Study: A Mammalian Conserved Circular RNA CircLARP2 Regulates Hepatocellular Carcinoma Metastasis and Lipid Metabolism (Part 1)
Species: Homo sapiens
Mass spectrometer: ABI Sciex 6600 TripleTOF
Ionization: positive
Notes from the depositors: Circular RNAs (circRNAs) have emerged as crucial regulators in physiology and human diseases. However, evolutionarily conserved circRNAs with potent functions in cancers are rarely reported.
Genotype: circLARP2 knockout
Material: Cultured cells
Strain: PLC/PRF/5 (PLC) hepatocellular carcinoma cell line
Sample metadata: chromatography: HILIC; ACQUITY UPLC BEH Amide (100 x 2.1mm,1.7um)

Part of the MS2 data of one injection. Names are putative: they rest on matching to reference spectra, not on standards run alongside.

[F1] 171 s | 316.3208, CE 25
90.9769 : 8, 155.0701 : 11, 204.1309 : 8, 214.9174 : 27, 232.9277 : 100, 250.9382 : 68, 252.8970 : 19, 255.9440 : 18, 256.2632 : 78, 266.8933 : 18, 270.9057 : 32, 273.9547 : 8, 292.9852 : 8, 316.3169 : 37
Not annotated.

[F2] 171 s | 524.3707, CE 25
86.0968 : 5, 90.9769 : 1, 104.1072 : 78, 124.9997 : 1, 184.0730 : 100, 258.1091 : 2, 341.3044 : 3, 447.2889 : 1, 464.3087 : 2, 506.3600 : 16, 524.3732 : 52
[M+H]+ of LPC 18:0, C26H54NO7P (rule-based lipid annotation).
Assigned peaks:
  86.0968 C5H12N+
  104.1072 C5H14NO+
  184.0730 C5H15NO4P+
  506.3600 C26H53NO6P+ (loss of H2O)
  524.3732 precursor

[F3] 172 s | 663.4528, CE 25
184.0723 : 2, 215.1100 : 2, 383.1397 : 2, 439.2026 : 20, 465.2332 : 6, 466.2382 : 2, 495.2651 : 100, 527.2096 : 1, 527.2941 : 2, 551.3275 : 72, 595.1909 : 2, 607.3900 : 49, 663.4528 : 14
C42H63O4P, seen as [M+H]+. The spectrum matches Tris(2,4-di-tert-butylphenyl)phosphate, CC(C)(C)c1ccc(OP(=O)(Oc2ccc(C(C)(C)C)cc2C(C)(C)C)Oc2ccc(C(C)(C)C)cc2C(C)(C)C)c(C(C)(C)C)c1 (MSI level 2). Isomers are not excluded. Belongs to Organic phosphoric acids and derivatives.
Assigned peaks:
  383.1397 C22H24O4P+
  439.2026 C26H32O4P+
  495.2651 C30H40O4P+ (loss of C12H24)
  551.3275 C34H48O4P+ (loss of C8H16)
  607.3900 C38H56O4P+ (loss of C4H8)
  663.4528 precursor

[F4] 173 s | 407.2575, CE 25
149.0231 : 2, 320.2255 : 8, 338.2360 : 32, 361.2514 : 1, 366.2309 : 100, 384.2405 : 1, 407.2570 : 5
No confident match or formula.

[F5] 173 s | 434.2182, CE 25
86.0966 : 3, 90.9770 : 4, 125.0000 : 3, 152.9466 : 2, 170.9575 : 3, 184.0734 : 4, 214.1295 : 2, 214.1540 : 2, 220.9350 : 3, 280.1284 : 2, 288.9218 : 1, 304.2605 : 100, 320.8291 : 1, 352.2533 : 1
Unassigned.

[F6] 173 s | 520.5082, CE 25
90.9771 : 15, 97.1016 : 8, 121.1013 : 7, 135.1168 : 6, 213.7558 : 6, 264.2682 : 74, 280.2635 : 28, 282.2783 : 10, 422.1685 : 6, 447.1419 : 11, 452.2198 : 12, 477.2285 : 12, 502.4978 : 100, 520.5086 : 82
Cer 18:1;O2/16:0, C34H67NO3, [M+H-H2O]+; ceramide by its class-specific fragments. Double-bond positions are not determined.
Assigned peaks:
  97.1016 C7H13+
  121.1013 C9H13+
  135.1168 C10H15+
  264.2682 C18H34N+
  280.2635 C18H34NO+
  502.4978 C34H64NO+ (loss of H2O)
  520.5086 precursor

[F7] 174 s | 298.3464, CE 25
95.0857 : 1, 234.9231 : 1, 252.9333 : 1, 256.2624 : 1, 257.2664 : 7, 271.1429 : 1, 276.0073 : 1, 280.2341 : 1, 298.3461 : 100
Unassigned.

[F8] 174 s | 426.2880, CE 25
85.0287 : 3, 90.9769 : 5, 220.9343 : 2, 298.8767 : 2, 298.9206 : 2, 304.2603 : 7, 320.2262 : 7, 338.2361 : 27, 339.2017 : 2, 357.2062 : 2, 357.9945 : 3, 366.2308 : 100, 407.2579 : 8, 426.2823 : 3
Unassigned.

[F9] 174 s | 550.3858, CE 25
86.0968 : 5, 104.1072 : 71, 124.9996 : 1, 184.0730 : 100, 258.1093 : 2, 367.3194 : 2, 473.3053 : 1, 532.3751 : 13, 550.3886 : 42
Fragments are those of a lysophosphatidylcholine. Mass fits LPC 20:1, C28H56NO7P, as [M+H]+. The chain is known only by its carbons and double bonds.
Assigned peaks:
  86.0968 C5H12N+
  104.1072 C5H14NO+
  184.0730 C5H15NO4P+
  532.3751 C28H55NO6P+ (loss of H2O)
  550.3886 precursor

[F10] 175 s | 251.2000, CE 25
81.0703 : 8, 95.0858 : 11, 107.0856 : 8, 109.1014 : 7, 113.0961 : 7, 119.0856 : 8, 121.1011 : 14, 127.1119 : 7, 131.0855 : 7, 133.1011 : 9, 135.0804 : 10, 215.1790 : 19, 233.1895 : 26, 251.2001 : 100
Ion formula C16H27O2+; adduct and structure open.
Assigned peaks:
  81.0703 C6H9+ (loss of C10H18O2)
  95.0858 C7H11+ (loss of C9H16O2)
  107.0856 C8H11+ (loss of C8H16O2)
  109.1014 C8H13+ (loss of C8H14O2)
  113.0961 C7H13O+ (loss of C9H14O)
  119.0856 C9H11+ (loss of C7H16O2)
  121.1011 C9H13+ (loss of C7H14O2)
  127.1119 C8H15O+ (loss of C8H12O)
  131.0855 C10H11+ (loss of C6H16O2)
  133.1011 C10H13+ (loss of C6H14O2)
  135.0804 C9H11O+ (loss of C7H16O)
  215.1790 C16H23+ (loss of 2 H2O)
  233.1895 C16H25O+ (loss of H2O)
  251.2001 precursor

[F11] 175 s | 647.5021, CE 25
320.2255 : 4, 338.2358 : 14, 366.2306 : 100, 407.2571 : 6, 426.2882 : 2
No confident match or formula.

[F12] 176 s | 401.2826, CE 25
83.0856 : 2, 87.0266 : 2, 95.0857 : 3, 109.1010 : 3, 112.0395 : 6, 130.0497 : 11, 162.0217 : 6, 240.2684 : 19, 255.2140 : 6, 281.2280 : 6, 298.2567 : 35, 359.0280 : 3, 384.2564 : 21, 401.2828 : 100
Likely formula C21H40N2O3S ([M+H]+, ion C21H41N2O3S+).
Assigned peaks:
  83.0856 C6H11+
  87.0266 C4H7S+
  95.0857 C7H11+
  109.1010 C8H13+
  112.0395 C5H6NO2+
  130.0497 C5H8NO3+
  162.0217 C5H8NO3S+
  240.2684 C16H34N+ (loss of C5H7NO3S)
  255.2140 C16H31S+ (loss of C5H10N2O3)
  298.2567 C18H36NS+ (loss of C3H5NO3)
  384.2564 C21H38NO3S+ (loss of NH3)
  401.2828 precursor
Structure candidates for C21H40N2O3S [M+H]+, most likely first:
  CCCCCCCCCCCCCCCC1NC(C(=O)NCC(=O)O)CS1 (in silico): 21%
  other: 79%

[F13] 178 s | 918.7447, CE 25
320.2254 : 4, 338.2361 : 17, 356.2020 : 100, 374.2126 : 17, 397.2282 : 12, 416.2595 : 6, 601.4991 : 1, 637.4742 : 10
Unassigned.

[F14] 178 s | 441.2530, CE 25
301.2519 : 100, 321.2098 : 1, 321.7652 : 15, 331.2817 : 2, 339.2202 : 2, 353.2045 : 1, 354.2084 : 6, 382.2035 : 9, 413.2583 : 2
No confident match or formula.

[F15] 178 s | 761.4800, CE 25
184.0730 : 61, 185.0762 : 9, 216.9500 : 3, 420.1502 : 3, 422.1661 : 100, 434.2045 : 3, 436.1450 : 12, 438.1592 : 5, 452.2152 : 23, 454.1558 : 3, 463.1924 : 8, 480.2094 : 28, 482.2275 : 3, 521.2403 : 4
Not annotated.

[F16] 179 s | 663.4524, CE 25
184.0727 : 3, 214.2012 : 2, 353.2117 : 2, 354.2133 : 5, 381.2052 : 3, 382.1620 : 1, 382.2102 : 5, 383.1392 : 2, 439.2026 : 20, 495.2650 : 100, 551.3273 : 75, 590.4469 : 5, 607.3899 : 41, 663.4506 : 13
[M+H]+, C42H63O4P, CC(C)(C)c1ccc(OP(=O)(Oc2ccc(C(C)(C)C)cc2C(C)(C)C)Oc2ccc(C(C)(C)C)cc2C(C)(C)C)c(C(C)(C)C)c1, Tris(2,4-di-tert-butylphenyl)phosphate [level 2]. (Organic acids and derivatives / Organic phosphoric acids and derivatives).
Assigned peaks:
  439.2026 C26H32O4P+
  495.2650 C30H40O4P+ (loss of C12H24)
  551.3273 C34H48O4P+ (loss of C8H16)
  607.3899 C38H56O4P+ (loss of C4H8)
  663.4506 precursor

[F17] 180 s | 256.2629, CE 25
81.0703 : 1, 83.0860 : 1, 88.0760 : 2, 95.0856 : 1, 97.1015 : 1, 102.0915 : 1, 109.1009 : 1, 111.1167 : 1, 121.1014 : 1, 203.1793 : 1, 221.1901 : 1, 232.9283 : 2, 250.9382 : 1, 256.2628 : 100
Ion formula C16H34NO+; adduct and structure open.
Assigned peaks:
  81.0703 C6H9+ (loss of C10H25NO)
  83.0860 C6H11+ (loss of C10H23NO)
  88.0760 C4H10NO+ (loss of C12H24)
  95.0856 C7H11+ (loss of C9H23NO)
  97.1015 C7H13+ (loss of C9H21NO)
  102.0915 C5H12NO+ (loss of C11H22)
  109.1009 C8H13+ (loss of C8H21NO)
  111.1167 C8H15+ (loss of C8H19NO)
  121.1014 C9H13+ (loss of C7H21NO)
  256.2628 precursor
Structure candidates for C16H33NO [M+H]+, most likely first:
  Palmitamide, CCCCCCCCCCCCCCCC(N)=O: 14%
  other: 86%

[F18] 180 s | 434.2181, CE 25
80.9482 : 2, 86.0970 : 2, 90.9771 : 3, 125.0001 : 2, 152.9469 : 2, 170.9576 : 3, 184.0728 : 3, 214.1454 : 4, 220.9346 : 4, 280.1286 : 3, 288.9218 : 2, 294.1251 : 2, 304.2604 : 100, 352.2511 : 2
Unknown.

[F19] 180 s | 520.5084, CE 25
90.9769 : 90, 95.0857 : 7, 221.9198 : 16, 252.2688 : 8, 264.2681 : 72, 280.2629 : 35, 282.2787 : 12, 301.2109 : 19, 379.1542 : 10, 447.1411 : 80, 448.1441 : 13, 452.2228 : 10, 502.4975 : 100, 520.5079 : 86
Level 3: Cer 18:1;O2/16:0 | C34H67NO3 | [M+H-H2O]+.
Assigned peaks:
  95.0857 C7H11+
  252.2688 C17H34N+
  264.2681 C18H34N+
  280.2629 C18H34NO+
  282.2787 C18H36NO+
  502.4975 C34H64NO+ (loss of H2O)
  520.5079 precursor

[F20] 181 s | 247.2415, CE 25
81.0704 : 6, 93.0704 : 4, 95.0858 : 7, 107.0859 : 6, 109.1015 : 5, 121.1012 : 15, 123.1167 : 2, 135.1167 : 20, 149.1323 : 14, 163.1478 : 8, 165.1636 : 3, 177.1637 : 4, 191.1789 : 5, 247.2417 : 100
Ion formula C18H31+; adduct and structure open. Possibly formed in the source.
Assigned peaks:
  81.0704 C6H9+ (loss of C12H22)
  93.0704 C7H9+ (loss of C11H22)
  95.0858 C7H11+ (loss of C11H20)
  107.0859 C8H11+ (loss of C10H20)
  109.1015 C8H13+ (loss of C10H18)
  121.1012 C9H13+ (loss of C9H18)
  123.1167 C9H15+ (loss of C9H16)
  135.1167 C10H15+ (loss of C8H16)
  149.1323 C11H17+ (loss of C7H14)
  163.1478 C12H19+ (loss of C6H12)
  165.1636 C12H21+ (loss of C6H10)
  177.1637 C13H21+ (loss of C5H10)
  191.1789 C14H23+ (loss of C4H8)
  247.2417 precursor

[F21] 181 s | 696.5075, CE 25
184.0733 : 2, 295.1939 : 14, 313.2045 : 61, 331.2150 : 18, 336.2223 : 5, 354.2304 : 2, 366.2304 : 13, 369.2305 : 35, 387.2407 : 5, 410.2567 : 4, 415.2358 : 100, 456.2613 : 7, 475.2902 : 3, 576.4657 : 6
Unassigned.

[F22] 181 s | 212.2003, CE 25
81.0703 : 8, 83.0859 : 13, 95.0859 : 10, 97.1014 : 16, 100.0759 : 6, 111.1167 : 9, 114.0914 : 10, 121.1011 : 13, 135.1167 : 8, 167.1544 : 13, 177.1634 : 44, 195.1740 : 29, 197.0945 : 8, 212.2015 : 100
Ion formula C13H26NO+; adduct and structure open.
Assigned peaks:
  81.0703 C6H9+ (loss of C7H17NO)
  83.0859 C6H11+ (loss of C7H15NO)
  95.0859 C7H11+ (loss of C6H15NO)
  97.1014 C7H13+ (loss of C6H13NO)
  100.0759 C5H10NO+ (loss of C8H16)
  111.1167 C8H15+ (loss of C5H11NO)
  114.0914 C6H12NO+ (loss of C7H14)
  135.1167 C10H15+ (loss of C3H11NO)
  177.1634 C13H21+ (loss of H2O + NH3)
  195.1740 C13H23O+ (loss of NH3)
  212.2015 precursor

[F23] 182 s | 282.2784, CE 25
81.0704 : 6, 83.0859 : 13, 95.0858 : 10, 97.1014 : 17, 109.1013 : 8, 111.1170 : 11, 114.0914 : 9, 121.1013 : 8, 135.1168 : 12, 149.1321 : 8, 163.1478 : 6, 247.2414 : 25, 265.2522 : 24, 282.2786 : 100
Ion formula C18H36NO+; adduct and structure open. Class: Fatty Acyls.
Assigned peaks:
  81.0704 C6H9+
  83.0859 C6H11+ (loss of C12H25NO)
  95.0858 C7H11+ (loss of C11H25NO)
  97.1014 C7H13+ (loss of C11H23NO)
  109.1013 C8H13+ (loss of C10H23NO)
  111.1170 C8H15+ (loss of C10H21NO)
  114.0914 C6H12NO+ (loss of C12H24)
  121.1013 C9H13+ (loss of C9H23NO)
  135.1168 C10H15+ (loss of C8H21NO)
  149.1321 C11H17+ (loss of C7H19NO)
  247.2414 C18H31+ (loss of H2O + NH3)
  265.2522 C18H33O+ (loss of NH3)
  282.2786 precursor

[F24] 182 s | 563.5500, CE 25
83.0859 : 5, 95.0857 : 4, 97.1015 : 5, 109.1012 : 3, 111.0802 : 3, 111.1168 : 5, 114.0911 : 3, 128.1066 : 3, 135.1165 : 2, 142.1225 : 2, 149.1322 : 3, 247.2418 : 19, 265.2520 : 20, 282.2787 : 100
Ion formula C36H71N2O2+; adduct and structure open. Class: Fatty Acyls.
Assigned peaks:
  83.0859 C6H11+
  95.0857 C7H11+
  97.1015 C7H13+
  111.1168 C8H15+
  247.2418 C18H31+
  265.2520 C18H33O+
  282.2787 C18H36NO+

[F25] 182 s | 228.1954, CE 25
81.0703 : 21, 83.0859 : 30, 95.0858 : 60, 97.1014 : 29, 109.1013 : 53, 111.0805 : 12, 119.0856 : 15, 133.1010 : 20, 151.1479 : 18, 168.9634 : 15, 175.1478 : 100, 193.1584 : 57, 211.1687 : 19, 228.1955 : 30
Ion formula C13H26NO2+; adduct and structure open. Class: Fatty Acyls.
Assigned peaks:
  81.0703 C6H9+ (loss of C7H17NO2)
  83.0859 C6H11+ (loss of C7H15NO2)
  95.0858 C7H11+ (loss of C6H15NO2)
  97.1014 C7H13+ (loss of C6H13NO2)
  109.1013 C8H13+ (loss of C5H13NO2)
  111.0805 C7H11O+ (loss of C6H15NO)
  119.0856 C9H11+ (loss of C4H15NO2)
  133.1010 C10H13+ (loss of C3H13NO2)
  151.1479 C11H19+ (loss of C2H7NO2)
  175.1478 C13H19+ (loss of 2 H2O + NH3)
  193.1584 C13H21O+ (loss of H2O + NH3)
  211.1687 C13H23O2+ (loss of NH3)
  228.1955 precursor

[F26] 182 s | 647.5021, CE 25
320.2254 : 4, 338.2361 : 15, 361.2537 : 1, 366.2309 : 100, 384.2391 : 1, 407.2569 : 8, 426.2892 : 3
No confident match or formula.

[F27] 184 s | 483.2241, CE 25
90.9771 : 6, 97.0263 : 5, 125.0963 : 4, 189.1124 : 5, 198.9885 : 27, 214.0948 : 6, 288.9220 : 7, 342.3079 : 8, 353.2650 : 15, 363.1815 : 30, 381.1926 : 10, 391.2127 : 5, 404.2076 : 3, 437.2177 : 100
No confident match or formula.

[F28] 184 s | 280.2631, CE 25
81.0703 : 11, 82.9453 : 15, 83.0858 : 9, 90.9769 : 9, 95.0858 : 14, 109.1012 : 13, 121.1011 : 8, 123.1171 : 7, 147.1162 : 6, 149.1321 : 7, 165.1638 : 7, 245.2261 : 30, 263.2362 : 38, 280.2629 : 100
Ion formula C18H34NO+; adduct and structure open. Possibly formed in the source.
Assigned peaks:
  81.0703 C6H9+ (loss of C12H25NO)
  83.0858 C6H11+ (loss of C12H23NO)
  95.0858 C7H11+ (loss of C11H23NO)
  109.1012 C8H13+ (loss of C10H21NO)
  121.1011 C9H13+ (loss of C9H21NO)
  123.1171 C9H15+ (loss of C9H19NO)
  147.1162 C11H15+ (loss of C7H19NO)
  149.1321 C11H17+ (loss of C7H17NO)
  165.1638 C12H21+ (loss of C6H13NO)
  245.2261 C18H29+ (loss of H2O + NH3)
  263.2362 C18H31O+ (loss of NH3)
  280.2629 precursor

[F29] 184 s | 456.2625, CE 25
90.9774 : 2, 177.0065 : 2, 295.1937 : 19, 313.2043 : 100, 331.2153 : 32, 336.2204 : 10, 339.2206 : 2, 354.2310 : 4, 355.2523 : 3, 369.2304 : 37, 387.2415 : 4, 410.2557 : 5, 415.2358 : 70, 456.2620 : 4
No annotation.

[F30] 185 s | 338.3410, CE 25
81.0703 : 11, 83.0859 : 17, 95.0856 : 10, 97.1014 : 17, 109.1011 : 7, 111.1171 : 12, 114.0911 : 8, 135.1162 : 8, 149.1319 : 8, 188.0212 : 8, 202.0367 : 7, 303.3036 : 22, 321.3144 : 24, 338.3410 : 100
Likely formula C22H43NO ([M+H]+, ion C22H44NO+). Class: Fatty Acyls.
Assigned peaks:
  81.0703 C6H9+
  83.0859 C6H11+
  95.0856 C7H11+
  97.1014 C7H13+
  109.1011 C8H13+
  111.1171 C8H15+
  114.0911 C6H12NO+
  135.1162 C10H15+
  149.1319 C11H17+ (loss of C11H27NO)
  321.3144 C22H41O+ (loss of NH3)
  338.3410 precursor
